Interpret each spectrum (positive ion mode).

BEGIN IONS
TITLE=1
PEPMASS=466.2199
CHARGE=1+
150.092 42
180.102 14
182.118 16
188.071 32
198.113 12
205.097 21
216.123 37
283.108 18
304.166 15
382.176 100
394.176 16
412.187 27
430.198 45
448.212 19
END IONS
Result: Main product ions: 430.198 C22H28N3O6+, 382.176 C21H24N3O4+, 216.123 C10H18NO4+, 150.092 C9H12NO+. Likely formula C22H31N3O8 ([M+H]+, ion C22H32N3O8+). Eluted at 193 s.
Candidates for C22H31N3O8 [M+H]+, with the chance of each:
  CC(C)C(NCC(=O)C(O)C(O)C(O)CO)C(=O)NC(Cc1c[nH]c2ccccc12)C(=O)O (in silico) 0.08
  CC(C)C(NCC1(O)OC(CO)C(O)C1O)C(=O)NC(Cc1c[nH]c2ccccc12)C(=O)O (in silico) 0.05
  none of these 0.87

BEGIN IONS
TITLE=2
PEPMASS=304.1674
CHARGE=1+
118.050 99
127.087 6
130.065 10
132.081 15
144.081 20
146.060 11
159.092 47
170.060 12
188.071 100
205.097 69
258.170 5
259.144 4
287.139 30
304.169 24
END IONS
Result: Peaks explained: 205.097 C11H13N2O2+, 188.071 C11H10NO2+, 159.092 C10H11N2+, 118.050 C4H8NO3+. Ion formula C16H22N3O3+; adduct and structure open. Eluted at 195 s.

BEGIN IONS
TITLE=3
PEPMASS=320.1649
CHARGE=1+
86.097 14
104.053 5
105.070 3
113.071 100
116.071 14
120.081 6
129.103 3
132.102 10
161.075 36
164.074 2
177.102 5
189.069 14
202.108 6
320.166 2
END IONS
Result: Main product ions: 189.069 C7H13N2O2S+, 161.075 C6H13N2OS+, 113.071 C5H9N2O+. Likely formula C13H25N3O4S ([M+H]+, ion C13H26N3O4S+). Eluted at 197 s.
Candidates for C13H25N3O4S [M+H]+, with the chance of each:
  Gly-Met-Leu, CSCCC(NC(=O)CN)C(=O)NC(CC(C)C)C(=O)O 0.08
  Gly-Met-Ile, CCC(C)C(NC(=O)C(CCSC)NC(=O)CN)C(=O)O 0.05
  none of these 0.87

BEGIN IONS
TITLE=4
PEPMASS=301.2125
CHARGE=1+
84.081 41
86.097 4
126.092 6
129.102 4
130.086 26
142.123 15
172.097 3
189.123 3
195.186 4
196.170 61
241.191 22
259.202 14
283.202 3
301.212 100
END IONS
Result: Fragment formulas: 196.170 C12H22NO+, 130.086 C6H12NO2+, 84.081 C5H10N+. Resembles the [M+H]+ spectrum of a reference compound (CCC=CCCCNCCCCC(NC(C)=O)C(=O)O, m/z 285.2173); the precursor differs by +O. 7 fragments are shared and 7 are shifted. Likely C15H28N2O4, observed as [M+H]+. Reads as an extra oxygen (hydroxylated or oxidized form). The formula is firmer than the structure. Eluted at 198 s.

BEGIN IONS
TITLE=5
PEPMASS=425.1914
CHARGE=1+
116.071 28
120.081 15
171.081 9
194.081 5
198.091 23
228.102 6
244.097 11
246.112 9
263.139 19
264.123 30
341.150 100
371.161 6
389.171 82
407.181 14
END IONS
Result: Fragment formulas: 389.171 C20H25N2O6+, 341.150 C19H21N2O4+, 264.123 C14H18NO4+. Likely formula C20H28N2O8 ([M+H]+, ion C20H29N2O8+). Eluted at 199 s.
Candidates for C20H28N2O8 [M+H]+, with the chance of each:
  O=C(CNC(Cc1ccccc1)C(=O)N1CCCC1C(=O)O)C(O)C(O)C(O)CO (in silico) 0.13
  O=C(O)C1CCCN1C(=O)C(Cc1ccccc1)NCC1(O)OC(CO)C(O)C1O (in silico) 0.04
  none of these 0.83

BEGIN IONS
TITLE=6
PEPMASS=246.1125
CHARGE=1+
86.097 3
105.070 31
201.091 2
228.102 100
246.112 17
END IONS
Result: Ion formula C14H16NO3+; adduct and structure open. Eluted at 199 s.

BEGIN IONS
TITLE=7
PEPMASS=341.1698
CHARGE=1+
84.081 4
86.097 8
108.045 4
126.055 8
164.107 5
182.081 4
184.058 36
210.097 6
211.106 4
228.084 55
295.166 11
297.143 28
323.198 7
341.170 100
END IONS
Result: Fragments: 297.143 C12H22N2NaO5+, 228.084 C8H15NNaO5+, 184.058 C6H11NNaO4+, 86.097 C5H12N+. Likely formula C14H26N2O6 ([M+Na]+, ion C14H26N2NaO6+). Eluted at 201 s.

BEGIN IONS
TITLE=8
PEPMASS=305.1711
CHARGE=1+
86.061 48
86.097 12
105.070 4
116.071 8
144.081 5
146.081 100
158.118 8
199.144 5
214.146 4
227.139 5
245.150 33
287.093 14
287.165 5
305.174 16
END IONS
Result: Main product ions: 245.150 C11H21N2O4+, 146.081 C6H12NO3+, 86.061 C4H8NO+. Likely formula C13H24N2O6 ([M+H]+, ion C13H25N2O6+). Eluted at 201 s.

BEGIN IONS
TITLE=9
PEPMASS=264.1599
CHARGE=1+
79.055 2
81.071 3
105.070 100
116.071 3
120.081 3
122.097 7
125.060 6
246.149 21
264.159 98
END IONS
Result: Fragment formulas: 246.149 C15H20NO2+, 122.097 C8H12N+, 105.070 C8H9+. Ion formula C15H22NO3+; adduct and structure open. Eluted at 203 s.

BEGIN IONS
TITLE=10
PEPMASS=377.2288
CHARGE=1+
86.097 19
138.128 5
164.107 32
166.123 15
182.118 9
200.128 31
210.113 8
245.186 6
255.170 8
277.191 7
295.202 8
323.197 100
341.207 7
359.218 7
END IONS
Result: Assigned ions: 323.197 C17H27N2O4+, 200.128 C10H18NO3+, 164.107 C10H14NO+, 86.097 C5H12N+. Likely formula C17H32N2O7 ([M+H]+, ion C17H33N2O7+). Eluted at 203 s.

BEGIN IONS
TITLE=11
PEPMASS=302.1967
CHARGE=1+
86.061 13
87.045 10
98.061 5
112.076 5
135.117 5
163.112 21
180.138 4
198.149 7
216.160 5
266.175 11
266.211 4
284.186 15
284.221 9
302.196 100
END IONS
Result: Peaks explained: 284.186 C15H26NO4+, 266.175 C15H24NO3+, 163.112 C11H15O+, 86.061 C4H8NO+. Likely formula C15H27NO5 ([M+H]+, ion C15H28NO5+). Eluted at 204 s.

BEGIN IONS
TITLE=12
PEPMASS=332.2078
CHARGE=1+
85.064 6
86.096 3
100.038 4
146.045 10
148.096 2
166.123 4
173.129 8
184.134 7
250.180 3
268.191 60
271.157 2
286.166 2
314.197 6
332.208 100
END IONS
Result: Fragment formulas: 268.191 C15H26NO3+, 146.045 C5H8NO4+. Likely formula C16H29NO6 ([M+H]+, ion C16H30NO6+). Eluted at 206 s.

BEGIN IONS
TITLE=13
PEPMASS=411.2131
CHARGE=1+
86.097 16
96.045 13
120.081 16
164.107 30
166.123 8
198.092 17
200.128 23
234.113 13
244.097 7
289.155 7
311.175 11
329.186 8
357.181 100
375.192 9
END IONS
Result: Assigned ions: 357.181 C20H25N2O4+, 200.128 C10H18NO3+, 164.107 C10H14NO+. Likely formula C20H30N2O7 ([M+H]+, ion C20H31N2O7+). Eluted at 208 s.

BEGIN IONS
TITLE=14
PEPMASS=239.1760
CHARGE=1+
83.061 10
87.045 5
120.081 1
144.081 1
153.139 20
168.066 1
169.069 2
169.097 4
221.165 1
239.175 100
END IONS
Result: Fragments: 153.139 C9H17N2+, 83.061 C4H7N2+. Ion formula C13H23N2O2+; adduct and structure open. Eluted at 208 s.

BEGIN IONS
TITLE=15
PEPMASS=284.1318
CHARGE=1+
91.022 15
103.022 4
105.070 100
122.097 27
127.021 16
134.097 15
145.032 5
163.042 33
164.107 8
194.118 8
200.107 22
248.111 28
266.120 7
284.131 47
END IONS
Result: Main product ions: 248.111 C14H18NOS+, 200.107 C13H14NO+, 163.042 C6H11O3S+, 127.021 C6H7OS+, 122.097 C8H12N+, 105.070 C8H9+. Likely formula C14H21NO3S ([M+H]+, ion C14H22NO3S+). Eluted at 209 s.

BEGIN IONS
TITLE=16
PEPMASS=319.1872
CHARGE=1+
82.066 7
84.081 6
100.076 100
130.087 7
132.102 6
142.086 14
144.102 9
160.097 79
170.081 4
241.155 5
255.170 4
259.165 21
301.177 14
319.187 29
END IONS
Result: Assigned ions: 259.165 C12H23N2O4+, 160.097 C7H14NO3+, 142.086 C7H12NO2+, 100.076 C5H10NO+. Ion formula C14H27N2O6+; adduct and structure open. Class: Carboxylic acids and derivatives. Eluted at 209 s.

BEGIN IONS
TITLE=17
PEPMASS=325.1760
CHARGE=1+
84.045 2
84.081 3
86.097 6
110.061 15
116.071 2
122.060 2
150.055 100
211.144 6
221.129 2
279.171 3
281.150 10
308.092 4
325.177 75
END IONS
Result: Tentative composition C16H25N2O5+. Another ion of the same compound would help confirm this. Eluted at 211 s.

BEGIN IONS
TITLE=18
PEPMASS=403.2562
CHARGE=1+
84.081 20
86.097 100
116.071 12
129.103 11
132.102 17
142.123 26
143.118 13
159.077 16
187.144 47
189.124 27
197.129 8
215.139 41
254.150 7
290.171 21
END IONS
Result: Main product ions: 290.171 C12H24N3O5+, 215.139 C10H19N2O3+, 189.124 C8H17N2O3+, 187.144 C9H19N2O2+, 142.123 C8H16NO+, 86.097 C5H12N+. Likely formula C18H34N4O6 ([M+H]+, ion C18H35N4O6+). Class: Polypeptides. Eluted at 212 s.

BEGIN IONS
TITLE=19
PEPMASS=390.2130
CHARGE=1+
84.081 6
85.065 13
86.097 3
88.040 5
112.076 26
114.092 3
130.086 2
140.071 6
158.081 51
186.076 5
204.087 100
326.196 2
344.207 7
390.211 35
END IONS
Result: Fragments: 204.087 C8H14NO5+, 158.081 C7H12NO3+, 112.076 C6H10NO+. Ion formula C18H32NO8+; adduct and structure open. Eluted at 215 s.

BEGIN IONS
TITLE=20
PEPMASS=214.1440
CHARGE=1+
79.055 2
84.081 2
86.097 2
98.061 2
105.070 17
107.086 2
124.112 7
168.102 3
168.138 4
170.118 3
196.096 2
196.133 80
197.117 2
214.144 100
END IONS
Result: Main product ions: 196.133 C11H18NO2+, 105.070 C8H9+. Ion formula C11H20NO3+; adduct and structure open. Eluted at 216 s.

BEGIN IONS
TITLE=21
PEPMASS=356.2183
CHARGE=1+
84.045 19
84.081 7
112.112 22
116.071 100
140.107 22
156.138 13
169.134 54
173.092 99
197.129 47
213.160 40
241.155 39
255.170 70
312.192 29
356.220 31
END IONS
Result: Fragment formulas: 255.170 C13H23N2O3+, 173.092 C7H13N2O3+, 169.134 C9H17N2O+, 116.071 C5H10NO2+. Tentative composition C17H30N3O5+. Eluted at 217 s.

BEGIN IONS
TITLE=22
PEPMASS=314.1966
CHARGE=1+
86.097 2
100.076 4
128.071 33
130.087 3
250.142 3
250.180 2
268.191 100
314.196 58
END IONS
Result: Peaks explained: 268.191 C15H26NO3+, 250.180 C15H24NO2+, 130.087 C6H12NO2+, 128.071 C6H10NO2+. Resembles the [M+H]+ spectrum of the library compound (CCC=CCCCNC(CCCC(=O)O)C(=O)O, m/z 258.1700); the precursor differs by +C3H4O. 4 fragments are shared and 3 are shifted. Ion C16H28NO5+, neutral C16H27NO5. The link is tentative. Eluted at 225 s.

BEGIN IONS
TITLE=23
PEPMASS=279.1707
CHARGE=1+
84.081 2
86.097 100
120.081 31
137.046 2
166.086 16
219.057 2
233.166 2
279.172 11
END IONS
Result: Peaks explained: 166.086 C9H12NO2+, 120.081 C8H10N+, 86.097 C5H12N+. Ion formula C15H23N2O3+; adduct and structure open. Eluted at 227 s.

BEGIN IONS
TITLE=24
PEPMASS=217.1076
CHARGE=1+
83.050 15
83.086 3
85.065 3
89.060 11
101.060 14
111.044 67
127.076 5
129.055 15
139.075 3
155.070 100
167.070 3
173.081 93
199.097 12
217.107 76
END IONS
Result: Peaks explained: 173.081 C8H13O4+, 155.070 C8H11O3+. Ion formula C10H17O5+; adduct and structure open. Eluted at 230 s.

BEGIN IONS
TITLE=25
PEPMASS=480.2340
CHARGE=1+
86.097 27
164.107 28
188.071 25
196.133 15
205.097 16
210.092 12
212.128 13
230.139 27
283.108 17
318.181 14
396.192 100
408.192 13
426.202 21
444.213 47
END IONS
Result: Main product ions: 444.213 C23H30N3O6+, 396.192 C22H26N3O4+, 164.107 C10H14NO+. Likely formula C23H33N3O8 ([M+H]+, ion C23H34N3O8+). Eluted at 231 s.
Candidates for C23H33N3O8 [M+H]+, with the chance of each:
  CC(C)CC(NCC(=O)C(O)C(O)C(O)CO)C(=O)NC(Cc1c[nH]c2ccccc12)C(=O)O (in silico) 0.12
  none of these 0.88

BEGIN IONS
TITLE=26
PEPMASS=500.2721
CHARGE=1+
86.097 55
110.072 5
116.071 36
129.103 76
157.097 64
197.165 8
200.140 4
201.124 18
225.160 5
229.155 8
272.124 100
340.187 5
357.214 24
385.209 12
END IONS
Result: Fragments: 357.214 C16H29N4O5+, 272.124 C11H18N3O5+, 157.097 C7H13N2O2+, 129.103 C6H13N2O+, 116.071 C5H10NO2+, 86.097 C5H12N+. Likely formula C22H37N5O8 ([M+H]+, ion C22H38N5O8+). Eluted at 233 s.

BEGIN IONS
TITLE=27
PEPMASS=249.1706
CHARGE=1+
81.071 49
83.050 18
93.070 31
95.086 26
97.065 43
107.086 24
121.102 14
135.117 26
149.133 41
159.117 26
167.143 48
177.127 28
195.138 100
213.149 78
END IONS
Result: Main product ions: 213.149 C12H21O3+, 195.138 C12H19O2+, 167.143 C11H19O+, 81.071 C6H9+. Likely formula C12H24O5 ([M+H]+, ion C12H25O5+). Eluted at 233 s.
Candidates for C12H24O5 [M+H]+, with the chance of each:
  O=C(O)CCCCCCCCC(O)C(O)CO (in silico) 0.09
  O=C(O)CCCCCCCC(O)C(O)CCO (in silico) 0.03
  none of these 0.88

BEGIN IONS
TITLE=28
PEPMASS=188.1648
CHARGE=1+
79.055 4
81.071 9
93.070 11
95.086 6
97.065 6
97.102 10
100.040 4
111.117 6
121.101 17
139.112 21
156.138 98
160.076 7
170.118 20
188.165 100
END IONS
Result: Fragment formulas: 156.138 C9H18NO+, 139.112 C9H15O+, 121.101 C9H13+, 93.070 C7H9+. Ion formula C10H22NO2+; adduct and structure open. Eluted at 234 s.

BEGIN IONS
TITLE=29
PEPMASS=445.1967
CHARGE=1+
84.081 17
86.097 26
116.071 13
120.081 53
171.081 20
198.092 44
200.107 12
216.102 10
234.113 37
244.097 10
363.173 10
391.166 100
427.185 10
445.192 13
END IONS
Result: Assigned ions: 391.166 C23H23N2O4+, 120.081 C8H10N+. Tentative composition C23H29N2O7+. Eluted at 237 s.

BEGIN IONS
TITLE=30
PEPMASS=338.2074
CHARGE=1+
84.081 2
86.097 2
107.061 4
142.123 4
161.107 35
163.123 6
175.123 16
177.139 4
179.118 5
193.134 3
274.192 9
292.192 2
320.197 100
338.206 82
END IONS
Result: No annotation. Eluted at 237 s.

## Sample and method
Organism: Mus musculus
Instrument: Q Exactive
Study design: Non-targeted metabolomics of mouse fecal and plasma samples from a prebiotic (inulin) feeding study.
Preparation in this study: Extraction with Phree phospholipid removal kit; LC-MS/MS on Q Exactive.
Extract: Phree phospholipid removal kit
Treatment: inulin prebiotic
Material: feces
Data set: Plasma and Fecal Samples
